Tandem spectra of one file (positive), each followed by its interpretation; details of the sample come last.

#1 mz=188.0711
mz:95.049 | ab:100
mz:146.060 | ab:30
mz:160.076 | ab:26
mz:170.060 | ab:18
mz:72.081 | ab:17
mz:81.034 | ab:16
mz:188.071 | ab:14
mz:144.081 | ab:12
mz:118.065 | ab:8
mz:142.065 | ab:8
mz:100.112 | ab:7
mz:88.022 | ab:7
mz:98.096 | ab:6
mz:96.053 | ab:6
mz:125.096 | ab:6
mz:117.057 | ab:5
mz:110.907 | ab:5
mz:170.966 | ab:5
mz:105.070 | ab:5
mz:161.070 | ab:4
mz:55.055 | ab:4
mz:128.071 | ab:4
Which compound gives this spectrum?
The ion is C11H10NO2+. Confidence 1.00. RT = 183 s.
Assigned peaks: 188.071 = C11H10NO2+ (precursor); 170.060 = C11H8NO+ (loss of H2O); 160.076 = C10H10NO+ (loss of CO); 146.060 = C9H8NO+ (loss of C2H2O); 144.081 = C10H10N+ (loss of CO2); 142.065 = C10H8N+ (loss of CH2O2); 118.065 = C8H8N+ (loss of C3H2O2); 105.070 = C8H9+ (loss of C3HNO2); 95.049 = C6H7O+ (loss of C5H3NO); 81.034 = C5H5O+

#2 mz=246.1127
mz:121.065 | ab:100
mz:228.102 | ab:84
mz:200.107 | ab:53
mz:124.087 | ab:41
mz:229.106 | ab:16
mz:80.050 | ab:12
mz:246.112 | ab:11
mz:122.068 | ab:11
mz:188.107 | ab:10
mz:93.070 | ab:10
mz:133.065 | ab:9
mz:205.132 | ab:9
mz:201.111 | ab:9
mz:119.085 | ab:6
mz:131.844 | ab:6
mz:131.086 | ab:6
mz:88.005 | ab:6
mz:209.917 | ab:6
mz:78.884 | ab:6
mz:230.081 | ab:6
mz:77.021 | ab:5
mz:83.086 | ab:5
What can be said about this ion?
The ion is C14H16NO3+. Confidence 0.94. RT = 188 s.
Assigned peaks: 246.112 = C14H16NO3+ (precursor); 230.081 = C13H12NO3+ (loss of CH4); 228.102 = C14H14NO2+ (loss of H2O); 200.107 = C13H14NO+ (loss of CH2O2); 188.107 = C12H14NO+ (loss of C2H2O2); 133.065 = C9H9O+; 131.086 = C10H11+; 121.065 = C8H9O+; 119.085 = C9H11+; 93.070 = C7H9+; 83.086 = C6H11+; 80.050 = C5H6N+

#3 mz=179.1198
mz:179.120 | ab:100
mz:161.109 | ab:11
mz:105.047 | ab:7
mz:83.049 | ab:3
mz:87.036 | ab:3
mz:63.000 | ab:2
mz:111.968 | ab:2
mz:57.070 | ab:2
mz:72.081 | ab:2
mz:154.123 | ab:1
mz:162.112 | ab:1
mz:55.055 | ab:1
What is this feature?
Ion C8H20O2P+, likely [M+H]+ of C8H19O2P; structure open. Confidence 0.76. RT = 190 s.
Possible structures for C8H19O2P [M+H]+ (probability): Dibutylphosphinic acid, CCCCP(=O)(O)CCCC 0.15; 2-[butyl(2-hydroxyethyl)phosphanyl]ethanol, CCCCP(CCO)CCO 0.04; none of these 0.81

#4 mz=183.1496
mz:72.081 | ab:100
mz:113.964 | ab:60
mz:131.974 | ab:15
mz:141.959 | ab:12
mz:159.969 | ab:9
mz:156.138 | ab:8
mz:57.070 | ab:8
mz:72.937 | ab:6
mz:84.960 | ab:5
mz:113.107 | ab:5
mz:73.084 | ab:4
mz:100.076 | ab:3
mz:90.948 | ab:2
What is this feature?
Ion C10H19N2O+, likely [M+H]+ of C10H18N2O; structure open. Confidence 0.96. RT = 198 s.
Assigned peaks: 156.138 = C9H18NO+ (loss of HCN); 113.107 = C6H13N2+ (loss of C4H6O); 72.081 = C4H10N+; 57.070 = C4H9+

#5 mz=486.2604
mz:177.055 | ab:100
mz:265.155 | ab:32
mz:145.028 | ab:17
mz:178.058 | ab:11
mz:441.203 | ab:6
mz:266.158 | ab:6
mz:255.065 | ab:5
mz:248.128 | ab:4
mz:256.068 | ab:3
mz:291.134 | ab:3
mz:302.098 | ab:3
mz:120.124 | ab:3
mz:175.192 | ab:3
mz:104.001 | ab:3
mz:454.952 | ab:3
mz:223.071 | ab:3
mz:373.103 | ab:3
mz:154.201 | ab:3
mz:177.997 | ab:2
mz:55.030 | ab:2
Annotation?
Unknown. RT = 203 s

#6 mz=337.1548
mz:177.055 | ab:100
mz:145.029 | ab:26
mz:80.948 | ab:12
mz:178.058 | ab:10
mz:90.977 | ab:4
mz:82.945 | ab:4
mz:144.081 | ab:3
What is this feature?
No annotation. RT = 237 s

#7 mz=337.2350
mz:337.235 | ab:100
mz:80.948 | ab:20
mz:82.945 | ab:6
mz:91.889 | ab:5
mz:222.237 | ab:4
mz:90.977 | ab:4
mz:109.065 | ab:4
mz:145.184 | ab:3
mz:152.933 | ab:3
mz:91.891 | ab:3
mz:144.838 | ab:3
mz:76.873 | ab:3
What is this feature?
Unknown. RT = 286 s

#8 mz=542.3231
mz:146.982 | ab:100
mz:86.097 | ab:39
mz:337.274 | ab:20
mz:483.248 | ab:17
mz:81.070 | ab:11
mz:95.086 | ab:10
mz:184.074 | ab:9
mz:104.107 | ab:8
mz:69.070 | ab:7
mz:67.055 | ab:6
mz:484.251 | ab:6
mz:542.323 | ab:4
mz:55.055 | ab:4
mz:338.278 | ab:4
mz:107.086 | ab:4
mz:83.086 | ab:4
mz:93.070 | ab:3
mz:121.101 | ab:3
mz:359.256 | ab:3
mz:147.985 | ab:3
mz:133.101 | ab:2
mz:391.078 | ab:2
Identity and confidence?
Ion C26H50NNaO7P+, likely [M+Na]+ of C26H50NO7P; structure open. Class: Glycerophospholipids. Confidence 0.95. RT = 300 s.
Assigned peaks: 542.323 = C26H50NNaO7P+ (precursor); 483.248 = C23H41NaO7P+ (loss of C3H9N); 337.274 = C21H37O3+; 146.982 = C2H5NaO4P+; 104.107 = C5H14NO+; 95.086 = C7H11+; 86.097 = C5H12N+; 81.070 = C6H9+; 69.070 = C5H9+; 67.055 = C5H7+; 55.055 = C4H7+

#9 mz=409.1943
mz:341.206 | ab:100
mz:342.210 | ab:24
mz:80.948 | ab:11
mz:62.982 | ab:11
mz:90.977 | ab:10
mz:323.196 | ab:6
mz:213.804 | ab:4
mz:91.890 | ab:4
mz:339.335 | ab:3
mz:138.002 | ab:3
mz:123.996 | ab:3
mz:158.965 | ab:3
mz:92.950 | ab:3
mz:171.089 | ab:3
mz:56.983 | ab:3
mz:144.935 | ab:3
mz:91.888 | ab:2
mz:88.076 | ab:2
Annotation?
Unknown. RT = 324 s

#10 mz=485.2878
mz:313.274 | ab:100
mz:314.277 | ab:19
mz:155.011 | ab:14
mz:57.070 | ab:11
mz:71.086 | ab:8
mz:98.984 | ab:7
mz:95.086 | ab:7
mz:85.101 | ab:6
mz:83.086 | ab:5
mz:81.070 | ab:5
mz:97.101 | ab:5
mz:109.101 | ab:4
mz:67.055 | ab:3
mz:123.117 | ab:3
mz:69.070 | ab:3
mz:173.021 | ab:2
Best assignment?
C22H45O9P, [M+H]+: LPG 16:0 or an isomer (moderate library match). The spectrum gives chain length, not branching or attachment site. Class: lysophosphatidylglycerol. RT = 339 s.
Assigned peaks: 313.274 = C19H37O3+; 173.021 = C3H10O6P+; 155.011 = C3H8O5P+; 109.101 = C8H13+

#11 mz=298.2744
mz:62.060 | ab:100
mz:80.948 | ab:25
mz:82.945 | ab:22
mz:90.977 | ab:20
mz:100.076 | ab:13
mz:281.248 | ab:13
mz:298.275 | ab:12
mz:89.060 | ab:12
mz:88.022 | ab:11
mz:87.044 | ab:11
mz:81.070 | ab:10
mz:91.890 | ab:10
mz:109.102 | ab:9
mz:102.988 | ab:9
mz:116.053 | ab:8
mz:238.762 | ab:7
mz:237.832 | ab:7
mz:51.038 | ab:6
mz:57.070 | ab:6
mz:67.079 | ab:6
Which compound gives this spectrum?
Fragments are those of a N-acylethanolamine. Mass fits NAE 16:1, C18H35NO2, as [M+H]+. RT = 343 s.
Assigned peaks: 298.275 = C18H36NO2+ (precursor); 281.248 = C18H33O2+ (loss of NH3); 109.102 = C8H13+; 100.076 = C5H10NO+; 87.044 = C4H7O2+; 81.070 = C6H9+; 62.060 = C2H8NO+; 57.070 = C4H9+

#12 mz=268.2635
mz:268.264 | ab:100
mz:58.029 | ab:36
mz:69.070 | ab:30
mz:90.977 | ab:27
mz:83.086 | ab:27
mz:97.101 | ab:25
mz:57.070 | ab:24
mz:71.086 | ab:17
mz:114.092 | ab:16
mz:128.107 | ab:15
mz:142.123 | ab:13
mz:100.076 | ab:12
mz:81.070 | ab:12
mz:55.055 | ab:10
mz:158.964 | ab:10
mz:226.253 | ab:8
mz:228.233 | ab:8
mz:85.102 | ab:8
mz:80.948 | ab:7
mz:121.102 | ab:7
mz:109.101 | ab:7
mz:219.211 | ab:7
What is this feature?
The ion is C17H34NO+. Confidence 1.00. RT = 370 s.
Assigned peaks: 268.264 = C17H34NO+ (precursor); 228.233 = C14H30NO+ (loss of C3H4); 226.253 = C15H32N+ (loss of C2H2O); 219.211 = C16H27+ (loss of CH7NO); 142.123 = C8H16NO+; 128.107 = C7H14NO+; 121.102 = C9H13+; 114.092 = C6H12NO+; 109.101 = C8H13+; 100.076 = C5H10NO+; 97.101 = C7H13+; 85.102 = C6H13+; 83.086 = C6H11+; 81.070 = C6H9+; 71.086 = C5H11+; 69.070 = C5H9+; 58.029 = C2H4NO+; 57.070 = C4H9+; 55.055 = C4H7+

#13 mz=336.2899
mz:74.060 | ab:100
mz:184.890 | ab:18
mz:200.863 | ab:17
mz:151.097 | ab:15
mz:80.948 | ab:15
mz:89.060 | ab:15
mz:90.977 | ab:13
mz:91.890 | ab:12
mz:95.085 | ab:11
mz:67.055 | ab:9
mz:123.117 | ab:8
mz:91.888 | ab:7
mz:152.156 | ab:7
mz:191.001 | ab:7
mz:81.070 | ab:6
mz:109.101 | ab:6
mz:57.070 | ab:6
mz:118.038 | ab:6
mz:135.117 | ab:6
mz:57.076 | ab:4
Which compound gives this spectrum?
The ion is C21H38NO2+. Confidence 0.99. RT = 381 s.
Assigned peaks: 135.117 = C10H15+; 123.117 = C9H15+; 109.101 = C8H13+; 95.085 = C7H11+; 81.070 = C6H9+; 74.060 = C3H8NO+; 67.055 = C5H7+; 57.070 = C4H9+

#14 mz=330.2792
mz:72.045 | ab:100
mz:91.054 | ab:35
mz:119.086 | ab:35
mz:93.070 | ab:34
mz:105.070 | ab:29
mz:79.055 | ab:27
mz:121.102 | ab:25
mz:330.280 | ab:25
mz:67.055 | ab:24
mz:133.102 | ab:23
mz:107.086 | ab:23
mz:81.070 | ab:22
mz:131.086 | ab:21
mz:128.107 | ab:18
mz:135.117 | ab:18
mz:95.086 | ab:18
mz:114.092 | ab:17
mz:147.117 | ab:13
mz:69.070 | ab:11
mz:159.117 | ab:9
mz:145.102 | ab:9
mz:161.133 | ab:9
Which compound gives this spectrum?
The ion is C22H36NO+. Confidence 0.99. RT = 386 s.
Assigned peaks: 330.280 = C22H36NO+ (precursor); 161.133 = C12H17+; 159.117 = C12H15+; 147.117 = C11H15+; 145.102 = C11H13+; 135.117 = C10H15+; 133.102 = C10H13+; 131.086 = C10H11+; 128.107 = C7H14NO+; 121.102 = C9H13+; 119.086 = C9H11+; 114.092 = C6H12NO+; 107.086 = C8H11+; 105.070 = C8H9+; 95.086 = C7H11+; 93.070 = C7H9+; 91.054 = C7H7+; 81.070 = C6H9+; 79.055 = C6H7+; 72.045 = C3H6NO+; 69.070 = C5H9+; 67.055 = C5H7+

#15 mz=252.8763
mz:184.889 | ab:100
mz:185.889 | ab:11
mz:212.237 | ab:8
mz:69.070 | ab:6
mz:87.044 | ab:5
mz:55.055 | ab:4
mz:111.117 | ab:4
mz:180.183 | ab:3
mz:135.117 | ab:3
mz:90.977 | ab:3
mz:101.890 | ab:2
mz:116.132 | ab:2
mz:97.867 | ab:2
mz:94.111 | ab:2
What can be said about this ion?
No confident match or formula. RT = 386 s

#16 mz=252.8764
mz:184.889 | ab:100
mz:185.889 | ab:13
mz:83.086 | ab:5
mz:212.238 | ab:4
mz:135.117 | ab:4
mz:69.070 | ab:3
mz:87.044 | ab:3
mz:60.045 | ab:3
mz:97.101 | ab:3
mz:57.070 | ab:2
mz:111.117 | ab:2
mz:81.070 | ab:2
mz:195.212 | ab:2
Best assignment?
No confident match or formula. RT = 416 s

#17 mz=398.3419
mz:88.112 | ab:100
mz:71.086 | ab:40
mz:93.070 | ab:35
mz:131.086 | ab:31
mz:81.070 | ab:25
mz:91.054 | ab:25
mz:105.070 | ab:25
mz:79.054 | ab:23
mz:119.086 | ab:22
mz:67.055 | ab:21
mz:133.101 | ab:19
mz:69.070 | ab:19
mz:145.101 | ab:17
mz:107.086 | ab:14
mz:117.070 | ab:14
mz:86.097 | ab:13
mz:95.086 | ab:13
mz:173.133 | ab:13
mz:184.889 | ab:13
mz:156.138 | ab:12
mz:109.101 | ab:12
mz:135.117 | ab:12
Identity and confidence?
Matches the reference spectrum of *NCCCCC with * = one 22:6 acyl chain: C27H43NO, ion [M+H]+. RT = 420 s.
Assigned peaks: 173.133 = C13H17+; 156.138 = C9H18NO+; 145.101 = C11H13+; 135.117 = C10H15+; 133.101 = C10H13+; 131.086 = C10H11+; 119.086 = C9H11+; 117.070 = C9H9+; 109.101 = C8H13+; 107.086 = C8H11+; 105.070 = C8H9+; 95.086 = C7H11+; 93.070 = C7H9+; 91.054 = C7H7+; 88.112 = C5H14N+; 86.097 = C5H12N+; 81.070 = C6H9+; 79.054 = C6H7+; 71.086 = C5H11+; 69.070 = C5H9+; 67.055 = C5H7+

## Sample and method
Organism or sample type: Mus musculus
Acquired on: Q Exactive
Run details: blank injection
This injection: material: feces
Data set: Mono-Colonized GF Reporter Mice
